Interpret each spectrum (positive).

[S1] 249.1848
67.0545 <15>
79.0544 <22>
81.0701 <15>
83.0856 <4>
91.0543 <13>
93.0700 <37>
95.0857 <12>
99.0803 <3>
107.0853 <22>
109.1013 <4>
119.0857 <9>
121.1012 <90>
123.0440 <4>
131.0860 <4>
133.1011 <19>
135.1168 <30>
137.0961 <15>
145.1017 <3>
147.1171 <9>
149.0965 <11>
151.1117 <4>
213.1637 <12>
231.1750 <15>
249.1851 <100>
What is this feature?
Composition C16H25O2+; not identified further. Estimated probability 1.00. RT 4.4 min.
Peaks:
- 67.0545 C5H7+ (loss of C11H18O2)
- 79.0544 C6H7+ (loss of C10H18O2)
- 81.0701 C6H9+ (loss of C10H16O2)
- 83.0856 C6H11+ (loss of C10H14O2)
- 91.0543 C7H7+ (loss of C9H18O2)
- 93.0700 C7H9+ (loss of C9H16O2)
- 95.0857 C7H11+ (loss of C9H14O2)
- 107.0853 C8H11+ (loss of C8H14O2)
- 109.1013 C8H13+ (loss of C8H12O2)
- 119.0857 C9H11+ (loss of C7H14O2)
- 121.1012 C9H13+ (loss of C7H12O2)
- 123.0440 C7H7O2+ (loss of C9H18)
- 133.1011 C10H13+ (loss of C6H12O2)
- 135.1168 C10H15+ (loss of C6H10O2)
- 137.0961 C9H13O+ (loss of C7H12O)
- 147.1171 C11H15+ (loss of C5H10O2)
- 149.0965 C10H13O+ (loss of C6H12O)
- 151.1117 C10H15O+ (loss of C6H10O)
- 213.1637 C16H21+ (loss of 2 H2O)
- 231.1750 C16H23O+ (loss of H2O)
- 249.1851 precursor

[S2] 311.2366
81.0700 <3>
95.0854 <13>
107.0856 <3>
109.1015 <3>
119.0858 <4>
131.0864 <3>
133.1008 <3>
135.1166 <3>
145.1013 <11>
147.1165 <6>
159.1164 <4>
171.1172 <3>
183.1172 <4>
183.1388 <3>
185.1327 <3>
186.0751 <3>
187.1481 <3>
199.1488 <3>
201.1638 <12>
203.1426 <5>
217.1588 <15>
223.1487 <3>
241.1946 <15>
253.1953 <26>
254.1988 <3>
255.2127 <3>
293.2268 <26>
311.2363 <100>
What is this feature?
Composition C22H31O+; not identified further. Estimated probability 0.99. RT 4.5 min.
Peaks:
- 81.0700 C6H9+
- 95.0854 C7H11+
- 107.0856 C8H11+
- 109.1015 C8H13+
- 119.0858 C9H11+ (loss of C13H20O)
- 131.0864 C10H11+ (loss of C12H20O)
- 133.1008 C10H13+ (loss of C12H18O)
- 135.1166 C10H15+ (loss of C12H16O)
- 145.1013 C11H13+ (loss of C11H18O)
- 147.1165 C11H15+ (loss of C11H16O)
- 159.1164 C12H15+ (loss of C10H16O)
- 171.1172 C13H15+ (loss of C9H16O)
- 183.1172 C14H15+ (loss of C8H16O)
- 185.1327 C14H17+ (loss of C8H14O)
- 187.1481 C14H19+ (loss of C8H12O)
- 199.1488 C15H19+ (loss of C7H12O)
- 201.1638 C15H21+ (loss of C7H10O)
- 203.1426 C14H19O+ (loss of C8H12)
- 217.1588 C15H21O+ (loss of C7H10)
- 223.1487 C17H19+ (loss of C5H12O)
- 241.1946 C18H25+ (loss of C4H6O)
- 253.1953 C19H25+ (loss of C3H6O)
- 293.2268 C22H29+ (loss of H2O)
- 311.2363 precursor

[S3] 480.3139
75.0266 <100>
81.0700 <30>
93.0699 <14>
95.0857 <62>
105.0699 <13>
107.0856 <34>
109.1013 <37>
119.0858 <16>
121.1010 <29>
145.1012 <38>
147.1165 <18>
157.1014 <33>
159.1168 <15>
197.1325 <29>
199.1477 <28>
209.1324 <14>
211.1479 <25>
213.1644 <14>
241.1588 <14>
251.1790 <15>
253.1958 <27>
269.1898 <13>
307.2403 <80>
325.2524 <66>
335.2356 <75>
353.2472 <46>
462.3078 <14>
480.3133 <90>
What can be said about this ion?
C27H46NO4S+; most likely C27H45NO4S as [M+H]+. No structure assigned. Estimated probability 0.95. RT 4.7 min.
Peaks:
- 75.0266 C3H7S+
- 81.0700 C6H9+
- 93.0699 C7H9+
- 95.0857 C7H11+
- 105.0699 C8H9+
- 107.0856 C8H11+
- 109.1013 C8H13+
- 119.0858 C9H11+
- 121.1010 C9H13+
- 145.1012 C11H13+
- 147.1165 C11H15+
- 157.1014 C12H13+
- 159.1168 C12H15+
- 197.1325 C15H17+
- 199.1477 C15H19+
- 209.1324 C16H17+
- 211.1479 C16H19+
- 213.1644 C16H21+
- 241.1588 C17H21O+
- 251.1790 C19H23+
- 253.1958 C19H25+
- 269.1898 C19H25O+
- 325.2524 C23H33O+ (loss of C4H13NO3S)
- 335.2356 C24H31O+ (loss of C3H15NO3S)
- 353.2472 C24H33O2+ (loss of C3H13NO2S)
- 480.3133 precursor
Ranked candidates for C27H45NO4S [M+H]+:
- 11% CSCCNC(=O)C=CC(C)C1CCC2C3C(O)C(O)C4CC(O)CCC4(C)C3CCC12C (in silico)
- 4% CSCCNC(=O)CC=C(C)C1CCC2C3C(O)CC4CC(O)CCC4(C)C3CC(O)C12C (in silico)
- 85% not listed

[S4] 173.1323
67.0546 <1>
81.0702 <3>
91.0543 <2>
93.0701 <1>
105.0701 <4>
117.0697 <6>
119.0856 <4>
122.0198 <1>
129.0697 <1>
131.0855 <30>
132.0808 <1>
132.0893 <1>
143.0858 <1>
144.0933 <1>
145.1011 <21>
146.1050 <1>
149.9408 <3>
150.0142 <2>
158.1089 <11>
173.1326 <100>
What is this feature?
Composition C13H17+; not identified further. Estimated probability 1.00. RT 4.5 min.
Peaks:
- 81.0702 C6H9+ (loss of C7H8)
- 91.0543 C7H7+ (loss of C6H10)
- 105.0701 C8H9+ (loss of C5H8)
- 117.0697 C9H9+ (loss of C4H8)
- 119.0856 C9H11+ (loss of C4H6)
- 129.0697 C10H9+ (loss of C3H8)
- 131.0855 C10H11+ (loss of C3H6)
- 145.1011 C11H13+ (loss of C2H4)
- 158.1089 C12H14+•
- 173.1326 precursor

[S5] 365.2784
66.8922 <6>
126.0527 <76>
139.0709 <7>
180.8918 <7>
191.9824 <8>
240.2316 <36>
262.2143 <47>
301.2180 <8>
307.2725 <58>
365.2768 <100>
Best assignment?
Lauramidopropyl betaine, CCCCCCCCCCCC(=O)NCCC[N+](C)(C)CC(=O)[O-] or a close isomer (C19H38N2O3, [M+Na]+). Estimated probability 0.93. RT 4.9 min.
Peaks:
- 126.0527 C4H9NNaO2+
- 240.2316 C15H30NO+ (loss of C4H8NNaO2)
- 262.2143 C15H29NNaO+ (loss of C4H9NO2)
- 307.2725 C17H36N2NaO+ (loss of C2H2O2)
- 365.2768 precursor
Ranked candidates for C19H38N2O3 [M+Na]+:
- 93% Lauramidopropyl betaine, CCCCCCCCCCCC(=O)NCCC[N+](C)(C)CC(=O)[O-]
- 7% not listed

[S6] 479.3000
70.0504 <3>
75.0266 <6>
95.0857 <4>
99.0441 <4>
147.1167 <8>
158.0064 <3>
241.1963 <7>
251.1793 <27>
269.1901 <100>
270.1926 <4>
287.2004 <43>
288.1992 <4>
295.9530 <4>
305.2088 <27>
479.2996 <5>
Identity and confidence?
C27H43O7+; most likely C27H42O7 as [M+H]+. No structure assigned. Estimated probability 0.98. RT 4.8 min.
Peaks:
- 95.0857 C7H11+
- 147.1167 C11H15+
- 251.1793 C19H23+
- 269.1901 C19H25O+
- 287.2004 C19H27O2+ (loss of C8H16O5)
- 479.2996 precursor

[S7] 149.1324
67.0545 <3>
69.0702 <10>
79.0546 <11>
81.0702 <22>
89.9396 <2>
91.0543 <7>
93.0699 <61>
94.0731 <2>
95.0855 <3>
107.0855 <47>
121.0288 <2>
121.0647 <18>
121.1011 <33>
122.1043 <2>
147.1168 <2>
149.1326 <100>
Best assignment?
Composition C11H17+; not identified further. Estimated probability 1.00. RT 4.4 min.
Peaks:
- 67.0545 C5H7+ (loss of C6H10)
- 69.0702 C5H9+ (loss of C6H8)
- 79.0546 C6H7+ (loss of C5H10)
- 81.0702 C6H9+ (loss of C5H8)
- 91.0543 C7H7+ (loss of C4H10)
- 93.0699 C7H9+ (loss of C4H8)
- 95.0855 C7H11+ (loss of C4H6)
- 107.0855 C8H11+ (loss of C3H6)
- 121.1011 C9H13+ (loss of C2H4)
- 149.1326 precursor

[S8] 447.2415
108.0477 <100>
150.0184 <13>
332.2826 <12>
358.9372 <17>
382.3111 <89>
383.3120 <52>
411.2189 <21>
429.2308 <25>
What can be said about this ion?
Unassigned. RT 4.4 min.

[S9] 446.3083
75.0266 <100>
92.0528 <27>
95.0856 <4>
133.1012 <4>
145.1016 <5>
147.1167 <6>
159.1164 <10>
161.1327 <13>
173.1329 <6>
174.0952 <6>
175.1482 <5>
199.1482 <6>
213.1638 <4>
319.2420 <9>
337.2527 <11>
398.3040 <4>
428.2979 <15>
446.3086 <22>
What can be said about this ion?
Level 3: related to the [M+H-2H2O]+ ion of Met-bMCA, CSCCC(NC(=O)CCC(C)C1CCC2C3C(O)C(O)C4CC(O)CCC4(C)C3CCC12C)C(=O)O, with -C2H2O2 (-58.0055 Da). Ion formula C27H44NO2S+. The scaffold is a hypothesis. RT 4.7 min.
Peaks:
- 75.0266 C3H7S+
- 92.0528 C3H10NS+
- 95.0856 C7H11+
- 133.1012 C10H13+
- 145.1016 C11H13+
- 147.1167 C11H15+
- 159.1164 C12H15+
- 161.1327 C12H17+
- 173.1329 C13H17+
- 174.0952 C8H16NOS+
- 175.1482 C13H19+
- 199.1482 C15H19+
- 213.1638 C16H21+
- 319.2420 C24H31+ (loss of C3H13NO2S)
- 337.2527 C24H33O+ (loss of C3H11NOS)
- 398.3040 C26H40NO2+ (loss of CH4S)
- 428.2979 C27H42NOS+ (loss of H2O)
- 446.3086 precursor

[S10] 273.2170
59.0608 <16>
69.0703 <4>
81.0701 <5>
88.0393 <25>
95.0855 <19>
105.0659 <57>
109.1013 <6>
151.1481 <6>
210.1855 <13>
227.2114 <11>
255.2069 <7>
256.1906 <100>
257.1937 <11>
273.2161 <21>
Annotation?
C14H29N2O3+; most likely C14H28N2O3 as [M+H]+. No structure assigned. Estimated probability 0.99. RT 4.3 min.
Peaks:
- 59.0608 C2H7N2+
- 69.0703 C5H9+
- 81.0701 C6H9+ (loss of C8H20N2O3)
- 88.0393 C3H6NO2+ (loss of C11H23NO)
- 95.0855 C7H11+ (loss of C7H18N2O3)
- 105.0659 C3H9N2O2+ (loss of C11H20O)
- 109.1013 C8H13+ (loss of C6H16N2O3)
- 151.1481 C11H19+ (loss of C3H10N2O3)
- 210.1855 C13H24NO+ (loss of CH5NO2)
- 227.2114 C13H27N2O+ (loss of CH2O2)
- 255.2069 C14H27N2O2+ (loss of H2O)
- 256.1906 C14H26NO3+ (loss of NH3)
- 273.2161 precursor

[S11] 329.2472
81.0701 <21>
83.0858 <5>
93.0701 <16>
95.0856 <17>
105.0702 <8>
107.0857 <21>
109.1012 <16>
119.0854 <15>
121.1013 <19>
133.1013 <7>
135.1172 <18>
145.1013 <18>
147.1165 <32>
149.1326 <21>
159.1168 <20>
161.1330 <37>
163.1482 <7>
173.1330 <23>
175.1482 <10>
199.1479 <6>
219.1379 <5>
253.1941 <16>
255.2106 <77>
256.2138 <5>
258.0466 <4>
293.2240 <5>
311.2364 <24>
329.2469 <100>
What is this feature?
Composition C22H33O2+; not identified further. Likely class: Steroids and steroid derivatives. Estimated probability 1.00. RT 4.5 min.
Peaks:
- 81.0701 C6H9+
- 83.0858 C6H11+
- 93.0701 C7H9+
- 95.0856 C7H11+
- 105.0702 C8H9+
- 107.0857 C8H11+
- 109.1012 C8H13+
- 119.0854 C9H11+
- 121.1013 C9H13+
- 133.1013 C10H13+ (loss of C12H20O2)
- 135.1172 C10H15+ (loss of C12H18O2)
- 145.1013 C11H13+ (loss of C11H20O2)
- 147.1165 C11H15+ (loss of C11H18O2)
- 149.1326 C11H17+ (loss of C11H16O2)
- 159.1168 C12H15+ (loss of C10H18O2)
- 161.1330 C12H17+ (loss of C10H16O2)
- 163.1482 C12H19+ (loss of C10H14O2)
- 173.1330 C13H17+ (loss of C9H16O2)
- 175.1482 C13H19+ (loss of C9H14O2)
- 199.1479 C15H19+ (loss of C7H14O2)
- 219.1379 C14H19O2+ (loss of C8H14)
- 253.1941 C19H25+ (loss of C3H8O2)
- 255.2106 C19H27+ (loss of C3H6O2)
- 311.2364 C22H31O+ (loss of H2O)
- 329.2469 precursor

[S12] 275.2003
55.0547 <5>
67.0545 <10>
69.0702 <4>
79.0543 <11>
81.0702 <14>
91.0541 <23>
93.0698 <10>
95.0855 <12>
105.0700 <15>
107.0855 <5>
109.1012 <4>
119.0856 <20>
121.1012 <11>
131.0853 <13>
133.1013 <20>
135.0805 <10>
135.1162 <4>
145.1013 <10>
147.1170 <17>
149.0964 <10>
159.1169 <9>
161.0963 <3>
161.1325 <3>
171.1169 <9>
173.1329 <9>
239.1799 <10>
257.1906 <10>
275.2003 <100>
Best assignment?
Composition C18H27O2+; not identified further. Likely class: Fatty Acyls. Estimated probability 1.00. RT 4.3 min.
Peaks:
- 55.0547 C4H7+
- 67.0545 C5H7+
- 69.0702 C5H9+
- 79.0543 C6H7+ (loss of C12H20O2)
- 81.0702 C6H9+ (loss of C12H18O2)
- 91.0541 C7H7+ (loss of C11H20O2)
- 93.0698 C7H9+ (loss of C11H18O2)
- 95.0855 C7H11+ (loss of C11H16O2)
- 105.0700 C8H9+ (loss of C10H18O2)
- 107.0855 C8H11+ (loss of C10H16O2)
- 109.1012 C8H13+ (loss of C10H14O2)
- 119.0856 C9H11+ (loss of C9H16O2)
- 121.1012 C9H13+ (loss of C9H14O2)
- 131.0853 C10H11+ (loss of C8H16O2)
- 133.1013 C10H13+ (loss of C8H14O2)
- 135.0805 C9H11O+ (loss of C9H16O)
- 135.1162 C10H15+ (loss of C8H12O2)
- 145.1013 C11H13+ (loss of C7H14O2)
- 147.1170 C11H15+ (loss of C7H12O2)
- 149.0964 C10H13O+ (loss of C8H14O)
- 159.1169 C12H15+ (loss of C6H12O2)
- 161.0963 C11H13O+ (loss of C7H14O)
- 161.1325 C12H17+ (loss of C6H10O2)
- 171.1169 C13H15+ (loss of C5H12O2)
- 173.1329 C13H17+ (loss of C5H10O2)
- 239.1799 C18H23+ (loss of 2 H2O)
- 257.1906 C18H25O+ (loss of H2O)
- 275.2003 precursor

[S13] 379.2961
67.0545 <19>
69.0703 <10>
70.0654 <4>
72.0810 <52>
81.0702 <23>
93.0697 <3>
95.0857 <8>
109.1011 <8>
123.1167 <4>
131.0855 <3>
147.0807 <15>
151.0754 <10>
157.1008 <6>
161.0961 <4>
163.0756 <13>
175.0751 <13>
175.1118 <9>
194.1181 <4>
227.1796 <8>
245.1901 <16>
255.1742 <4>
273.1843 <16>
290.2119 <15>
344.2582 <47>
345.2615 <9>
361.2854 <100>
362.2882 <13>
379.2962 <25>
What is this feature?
C22H39N2O3+; most likely C22H38N2O3 as [M+H]+. No structure assigned. Estimated probability 0.89. RT 4.6 min.
Peaks:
- 67.0545 C5H7+
- 69.0703 C5H9+
- 70.0654 C4H8N+
- 72.0810 C4H10N+
- 81.0702 C6H9+
- 95.0857 C7H11+
- 109.1011 C8H13+
- 147.0807 C10H11O+
- 151.0754 C9H11O2+
- 157.1008 C12H13+
- 163.0756 C10H11O2+
- 175.0751 C11H11O2+
- 175.1118 C12H15O+
- 194.1181 C11H16NO2+ (loss of C11H23NO)
- 245.1901 C17H25O+ (loss of C5H14N2O2)
- 290.2119 C18H28NO2+ (loss of C4H11NO)
- 344.2582 C22H34NO2+ (loss of H2O + NH3)
- 361.2854 C22H37N2O2+ (loss of H2O)
- 379.2962 precursor

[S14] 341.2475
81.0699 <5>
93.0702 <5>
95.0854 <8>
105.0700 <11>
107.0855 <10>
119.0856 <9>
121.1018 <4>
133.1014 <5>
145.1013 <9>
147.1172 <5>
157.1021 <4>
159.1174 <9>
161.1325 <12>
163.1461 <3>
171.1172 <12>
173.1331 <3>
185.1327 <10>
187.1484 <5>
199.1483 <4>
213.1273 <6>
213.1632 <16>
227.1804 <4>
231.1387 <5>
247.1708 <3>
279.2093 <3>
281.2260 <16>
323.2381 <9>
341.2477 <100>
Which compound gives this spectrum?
C23H33O2+; most likely C23H36O4 as [M+H-2H2O]+. No structure assigned. Estimated probability 0.84. RT 4.6 min.
Peaks:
- 81.0699 C6H9+
- 93.0702 C7H9+
- 95.0854 C7H11+
- 105.0700 C8H9+
- 107.0855 C8H11+
- 119.0856 C9H11+
- 121.1018 C9H13+
- 133.1014 C10H13+
- 145.1013 C11H13+ (loss of C12H20O2)
- 147.1172 C11H15+ (loss of C12H18O2)
- 157.1021 C12H13+ (loss of C11H20O2)
- 159.1174 C12H15+ (loss of C11H18O2)
- 161.1325 C12H17+ (loss of C11H16O2)
- 171.1172 C13H15+ (loss of C10H18O2)
- 173.1331 C13H17+ (loss of C10H16O2)
- 185.1327 C14H17+ (loss of C9H16O2)
- 187.1484 C14H19+ (loss of C9H14O2)
- 199.1483 C15H19+ (loss of C8H14O2)
- 213.1273 C15H17O+ (loss of C8H16O)
- 213.1632 C16H21+ (loss of C7H12O2)
- 231.1387 C15H19O2+ (loss of C8H14)
- 281.2260 C21H29+ (loss of C2H4O2)
- 323.2381 C23H31O+ (loss of H2O)
- 341.2477 precursor
Ranked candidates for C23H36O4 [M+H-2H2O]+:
- 8% CC(CC(=O)O)C1CCC2C3C=CC4CC(O)CCC4(C)C3CC(O)C12C
- 3% CC(CC(=O)O)C1C=CC2C3C(O)CC4CC(O)CCC4(C)C3CCC12C (in silico)
- 89% not listed

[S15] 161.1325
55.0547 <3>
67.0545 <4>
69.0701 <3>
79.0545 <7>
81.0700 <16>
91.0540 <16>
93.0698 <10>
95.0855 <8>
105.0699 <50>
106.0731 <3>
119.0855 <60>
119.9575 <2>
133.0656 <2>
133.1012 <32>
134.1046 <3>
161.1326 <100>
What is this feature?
Composition C12H17+; not identified further. May be an in-source fragment. Estimated probability 0.99. RT 4.6 min.
Peaks:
- 55.0547 C4H7+ (loss of C8H10)
- 67.0545 C5H7+ (loss of C7H10)
- 69.0701 C5H9+ (loss of C7H8)
- 79.0545 C6H7+ (loss of C6H10)
- 81.0700 C6H9+ (loss of C6H8)
- 91.0540 C7H7+ (loss of C5H10)
- 93.0698 C7H9+ (loss of C5H8)
- 95.0855 C7H11+ (loss of C5H6)
- 105.0699 C8H9+ (loss of C4H8)
- 119.0855 C9H11+ (loss of C3H6)
- 133.1012 C10H13+ (loss of C2H4)
- 161.1326 precursor

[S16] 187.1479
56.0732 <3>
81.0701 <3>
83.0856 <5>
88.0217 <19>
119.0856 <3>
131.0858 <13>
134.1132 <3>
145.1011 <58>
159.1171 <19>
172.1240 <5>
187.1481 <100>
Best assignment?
Composition C14H19+; not identified further. Estimated probability 1.00. RT 4.9 min.
Peaks:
- 81.0701 C6H9+ (loss of C8H10)
- 83.0856 C6H11+ (loss of C8H8)
- 119.0856 C9H11+ (loss of C5H8)
- 131.0858 C10H11+ (loss of C4H8)
- 145.1011 C11H13+ (loss of C3H6)
- 159.1171 C12H15+ (loss of C2H4)
- 187.1481 precursor

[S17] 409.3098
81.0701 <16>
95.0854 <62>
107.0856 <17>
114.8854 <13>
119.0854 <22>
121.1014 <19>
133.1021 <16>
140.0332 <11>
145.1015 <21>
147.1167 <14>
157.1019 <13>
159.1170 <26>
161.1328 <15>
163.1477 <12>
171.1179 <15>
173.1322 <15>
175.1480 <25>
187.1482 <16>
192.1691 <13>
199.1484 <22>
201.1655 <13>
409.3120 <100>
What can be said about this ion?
Composition C28H41O2+; not identified further. Estimated probability 0.98. RT 4.8 min.
Peaks:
- 81.0701 C6H9+
- 95.0854 C7H11+
- 107.0856 C8H11+
- 119.0854 C9H11+
- 121.1014 C9H13+
- 133.1021 C10H13+
- 145.1015 C11H13+
- 147.1167 C11H15+
- 157.1019 C12H13+
- 159.1170 C12H15+
- 161.1328 C12H17+
- 163.1477 C12H19+
- 173.1322 C13H17+
- 175.1480 C13H19+
- 187.1482 C14H19+
- 199.1484 C15H19+
- 409.3120 precursor

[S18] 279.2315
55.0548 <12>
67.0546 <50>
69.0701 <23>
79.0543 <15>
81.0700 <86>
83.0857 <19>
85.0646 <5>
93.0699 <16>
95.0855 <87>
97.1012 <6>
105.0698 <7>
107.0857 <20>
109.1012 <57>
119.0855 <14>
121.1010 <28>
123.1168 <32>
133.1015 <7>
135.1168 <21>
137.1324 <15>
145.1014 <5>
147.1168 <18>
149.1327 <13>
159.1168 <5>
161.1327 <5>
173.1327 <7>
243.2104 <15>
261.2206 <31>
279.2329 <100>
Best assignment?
Composition C18H31O2+; not identified further. Estimated probability 1.00. RT 4.4 min.
Peaks:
- 55.0548 C4H7+
- 67.0546 C5H7+
- 69.0701 C5H9+
- 79.0543 C6H7+
- 81.0700 C6H9+ (loss of C12H22O2)
- 83.0857 C6H11+ (loss of C12H20O2)
- 85.0646 C5H9O+ (loss of C13H22O)
- 93.0699 C7H9+ (loss of C11H22O2)
- 95.0855 C7H11+ (loss of C11H20O2)
- 97.1012 C7H13+ (loss of C11H18O2)
- 105.0698 C8H9+ (loss of C10H22O2)
- 107.0857 C8H11+ (loss of C10H20O2)
- 109.1012 C8H13+ (loss of C10H18O2)
- 119.0855 C9H11+ (loss of C9H20O2)
- 121.1010 C9H13+ (loss of C9H18O2)
- 123.1168 C9H15+ (loss of C9H16O2)
- 133.1015 C10H13+ (loss of C8H18O2)
- 135.1168 C10H15+ (loss of C8H16O2)
- 137.1324 C10H17+ (loss of C8H14O2)
- 145.1014 C11H13+ (loss of C7H18O2)
- 147.1168 C11H15+ (loss of C7H16O2)
- 149.1327 C11H17+ (loss of C7H14O2)
- 161.1327 C12H17+ (loss of C6H14O2)
- 243.2104 C18H27+ (loss of 2 H2O)
- 261.2206 C18H29O+ (loss of H2O)
- 279.2329 precursor

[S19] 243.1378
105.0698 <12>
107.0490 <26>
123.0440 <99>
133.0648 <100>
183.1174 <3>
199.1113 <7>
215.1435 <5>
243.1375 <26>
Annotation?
Composition C16H19O2+; not identified further. Estimated probability 1.00. RT 4.3 min.
Peaks:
- 105.0698 C8H9+ (loss of C8H10O2)
- 107.0490 C7H7O+ (loss of C9H12O)
- 123.0440 C7H7O2+ (loss of C9H12)
- 133.0648 C9H9O+ (loss of C7H10O)
- 199.1113 C14H15O+ (loss of C2H4O)
- 215.1435 C15H19O+ (loss of CO)
- 243.1375 precursor

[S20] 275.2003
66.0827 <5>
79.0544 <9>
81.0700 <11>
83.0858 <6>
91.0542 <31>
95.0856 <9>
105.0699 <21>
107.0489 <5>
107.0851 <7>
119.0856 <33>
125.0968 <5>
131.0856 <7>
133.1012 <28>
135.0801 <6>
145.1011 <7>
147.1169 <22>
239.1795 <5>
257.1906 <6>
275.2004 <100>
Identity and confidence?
Composition C18H27O2+; not identified further. Estimated probability 1.00. RT 4.8 min.
Peaks:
- 79.0544 C6H7+ (loss of C12H20O2)
- 81.0700 C6H9+ (loss of C12H18O2)
- 83.0858 C6H11+ (loss of C12H16O2)
- 91.0542 C7H7+ (loss of C11H20O2)
- 95.0856 C7H11+ (loss of C11H16O2)
- 105.0699 C8H9+ (loss of C10H18O2)
- 107.0489 C7H7O+ (loss of C11H20O)
- 107.0851 C8H11+ (loss of C10H16O2)
- 119.0856 C9H11+ (loss of C9H16O2)
- 125.0968 C8H13O+ (loss of C10H14O)
- 131.0856 C10H11+ (loss of C8H16O2)
- 133.1012 C10H13+ (loss of C8H14O2)
- 135.0801 C9H11O+ (loss of C9H16O)
- 145.1011 C11H13+ (loss of C7H14O2)
- 147.1169 C11H15+ (loss of C7H12O2)
- 239.1795 C18H23+ (loss of 2 H2O)
- 257.1906 C18H25O+ (loss of H2O)
- 275.2004 precursor

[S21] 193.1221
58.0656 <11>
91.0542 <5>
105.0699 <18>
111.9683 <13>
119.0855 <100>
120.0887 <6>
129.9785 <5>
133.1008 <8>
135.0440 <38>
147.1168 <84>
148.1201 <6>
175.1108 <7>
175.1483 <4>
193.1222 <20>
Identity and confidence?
Composition C12H17O2+; not identified further. Estimated probability 1.00. RT 4.6 min.
Peaks:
- 91.0542 C7H7+ (loss of C5H10O2)
- 105.0699 C8H9+ (loss of C4H8O2)
- 119.0855 C9H11+ (loss of C3H6O2)
- 133.1008 C10H13+ (loss of C2H4O2)
- 135.0440 C8H7O2+ (loss of C4H10)
- 147.1168 C11H15+ (loss of CH2O2)
- 175.1108 C12H15O+ (loss of H2O)
- 193.1222 precursor

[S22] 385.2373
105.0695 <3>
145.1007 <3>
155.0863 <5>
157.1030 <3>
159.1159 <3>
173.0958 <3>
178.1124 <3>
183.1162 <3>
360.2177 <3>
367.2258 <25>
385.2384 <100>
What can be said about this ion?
Composition C24H33O4+; not identified further. Estimated probability 0.97. RT 4.9 min.
Peaks:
- 105.0695 C8H9+
- 145.1007 C11H13+
- 155.0863 C12H11+
- 159.1159 C12H15+
- 173.0958 C12H13O+
- 183.1162 C14H15+
- 367.2258 C24H31O3+ (loss of H2O)
- 385.2384 precursor
Ranked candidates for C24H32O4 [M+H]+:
- 13% CCC12CCC3C4CCC(=O)C=C4C(CO)CC3C1C1CC1C21CCC(=O)O1
- 4% CC(=O)CCC1(O)CCC2C3C4CC4C4=CC(=O)CCC4(C)C34OC4CC21C
- 3% C=C1CC2C(CCC3(CC)C2C2CC2C3(O)CCC(=O)O)C2CCC(=O)C=C12
- 3% CC12CCC3C4CCC(=O)C=C4C4(CC4)CC3C1C1CC1C2(O)CCC(=O)O
- 77% not listed

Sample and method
Sample origin: Rattus
Acquired on: Q Exactive
Preparation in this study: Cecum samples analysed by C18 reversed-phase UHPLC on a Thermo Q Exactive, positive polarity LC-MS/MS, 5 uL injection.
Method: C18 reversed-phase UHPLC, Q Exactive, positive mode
Material: cecum
Data set: SEED - Rat Cecum
